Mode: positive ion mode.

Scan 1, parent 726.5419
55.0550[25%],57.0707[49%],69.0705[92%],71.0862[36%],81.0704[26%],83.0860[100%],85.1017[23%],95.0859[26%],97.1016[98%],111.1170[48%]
Ion formula C41H77NO7P+; adduct and structure open. RT = 1412 s.
Assigned peaks: 55.0550: C4H7+; 57.0707: C4H9+; 69.0705: C5H9+; 71.0862: C5H11+; 81.0704: C6H9+; 83.0860: C6H11+; 85.1017: C6H13+; 95.0859: C7H11+; 97.1016: C7H13+; 111.1170: C8H15+

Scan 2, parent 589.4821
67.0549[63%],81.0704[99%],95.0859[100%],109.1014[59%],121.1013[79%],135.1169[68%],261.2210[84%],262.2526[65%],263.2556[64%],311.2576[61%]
Ion C37H65O5+, likely [M+H]+ of C37H64O5; structure open. RT = 1415 s.
Assigned peaks: 67.0549: C5H7+; 81.0704: C6H9+; 95.0859: C7H11+; 109.1014: C8H13+; 121.1013: C9H13+; 135.1169: C10H15+; 261.2210: C18H29O+

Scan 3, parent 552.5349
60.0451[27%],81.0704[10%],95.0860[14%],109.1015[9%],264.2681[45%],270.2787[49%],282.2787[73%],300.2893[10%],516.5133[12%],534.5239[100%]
Level 3: Cer 18:1;O2/17:0 | C35H69NO3 | [M+H]+. RT = 1416 s.
Assigned peaks: 60.0451: C2H6NO+; 81.0704: C6H9+; 95.0860: C7H11+; 109.1015: C8H13+

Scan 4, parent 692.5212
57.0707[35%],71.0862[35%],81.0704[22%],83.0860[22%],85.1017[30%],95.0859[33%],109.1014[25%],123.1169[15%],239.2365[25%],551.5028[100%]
[M+H]+ of PE 32:0, C37H74NO8P (rule-based lipid annotation). Sum composition; the individual chains are not resolved. RT = 1416 s.
Assigned peaks: 57.0707: C4H9+; 71.0862: C5H11+; 81.0704: C6H9+; 83.0860: C6H11+; 85.1017: C6H13+; 95.0859: C7H11+; 109.1014: C8H13+; 123.1169: C9H15+; 239.2365: C16H31O+

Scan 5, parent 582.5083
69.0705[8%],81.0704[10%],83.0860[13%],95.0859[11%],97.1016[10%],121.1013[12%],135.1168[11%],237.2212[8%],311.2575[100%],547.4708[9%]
[M+NH4]+ of DG 16:1_16:1, C35H64O5 (rule-based lipid annotation). RT = 1419 s.
Assigned peaks: 69.0705: C5H9+; 81.0704: C6H9+; 83.0860: C6H11+; 95.0859: C7H11+; 97.1016: C7H13+; 121.1013: C9H13+; 135.1168: C10H15+; 237.2212: C16H29O+

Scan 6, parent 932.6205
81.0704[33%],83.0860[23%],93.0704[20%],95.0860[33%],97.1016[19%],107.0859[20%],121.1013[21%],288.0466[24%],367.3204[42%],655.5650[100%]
Lipid: PI 40:4 (C49H87O13P, [M+NH4]+). RT = 1425 s.
Assigned peaks: 81.0704: C6H9+; 83.0860: C6H11+; 93.0704: C7H9+; 95.0860: C7H11+; 97.1016: C7H13+; 107.0859: C8H11+; 121.1013: C9H13+; 367.3204: C23H43O3+

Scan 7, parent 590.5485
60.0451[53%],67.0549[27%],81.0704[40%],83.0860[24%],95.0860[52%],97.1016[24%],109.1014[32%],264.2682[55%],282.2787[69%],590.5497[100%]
Cer 18:1;O2/20:2, C38H71NO3, [M+H]+; ceramide by its class-specific fragments. RT = 1432 s.
Assigned peaks: 60.0451: C2H6NO+; 67.0549: C5H7+; 81.0704: C6H9+; 83.0860: C6H11+; 95.0860: C7H11+; 97.1016: C7H13+; 109.1014: C8H13+; 264.2682: C18H34N+; 590.5497: precursor

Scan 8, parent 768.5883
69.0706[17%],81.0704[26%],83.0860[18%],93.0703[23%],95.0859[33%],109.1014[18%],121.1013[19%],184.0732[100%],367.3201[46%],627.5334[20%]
Level 3: PC O-36:4 | C44H82NO7P | [M+H]+. Only the total of carbons and double bonds is known. RT = 1442 s.
Assigned peaks: 69.0706: C5H9+; 81.0704: C6H9+; 83.0860: C6H11+; 93.0703: C7H9+; 95.0859: C7H11+; 109.1014: C8H13+; 121.1013: C9H13+; 184.0732: C5H15NO4P+

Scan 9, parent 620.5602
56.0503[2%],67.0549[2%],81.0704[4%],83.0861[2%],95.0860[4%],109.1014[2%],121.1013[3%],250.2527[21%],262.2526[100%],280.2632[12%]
Ion C39H74NO4+, likely [M+H]+ of C39H73NO4; structure open. RT = 1442 s.
Assigned peaks: 250.2527: C17H32N+; 262.2526: C18H32N+; 280.2632: C18H34NO+

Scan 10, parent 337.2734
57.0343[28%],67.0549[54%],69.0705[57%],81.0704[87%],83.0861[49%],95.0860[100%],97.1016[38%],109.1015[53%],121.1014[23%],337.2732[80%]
Ion formula C21H37O3+; adduct and structure open. RT = 1452 s.
Assigned peaks: 57.0343: C3H5O+; 67.0549: C5H7+; 69.0705: C5H9+; 81.0704: C6H9+; 83.0861: C6H11+; 95.0860: C7H11+; 97.1016: C7H13+; 109.1015: C8H13+; 121.1014: C9H13+; 337.2732: precursor

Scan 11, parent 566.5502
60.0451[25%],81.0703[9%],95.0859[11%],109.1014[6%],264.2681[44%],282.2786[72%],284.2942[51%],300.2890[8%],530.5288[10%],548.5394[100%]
Fragments are those of a ceramide. Mass fits Cer 18:1;O2/18:0, C36H71NO3, as [M+H]+. RT = 1458 s.
Assigned peaks: 60.0451: C2H6NO+; 81.0703: C6H9+; 95.0859: C7H11+; 109.1014: C8H13+

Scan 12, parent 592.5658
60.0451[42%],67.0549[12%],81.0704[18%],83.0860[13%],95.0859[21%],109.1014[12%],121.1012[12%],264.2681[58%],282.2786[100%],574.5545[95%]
Head-group and chain ions give ceramide: Cer 18:1;O2/20:1, C38H73NO3, [M+H]+. RT = 1462 s.
Assigned peaks: 60.0451: C2H6NO+; 67.0549: C5H7+; 81.0704: C6H9+; 83.0860: C6H11+; 95.0859: C7H11+; 109.1014: C8H13+; 121.1012: C9H13+

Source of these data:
Study organism: Bathymodiolus antarcticus|1684310
MS platform: Q Exactive
Preparation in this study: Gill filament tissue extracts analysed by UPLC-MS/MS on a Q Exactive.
Material: gill filament
Dataset: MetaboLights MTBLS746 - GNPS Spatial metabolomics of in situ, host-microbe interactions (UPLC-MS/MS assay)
Tags: GNPS Metabolomics MetaboLights
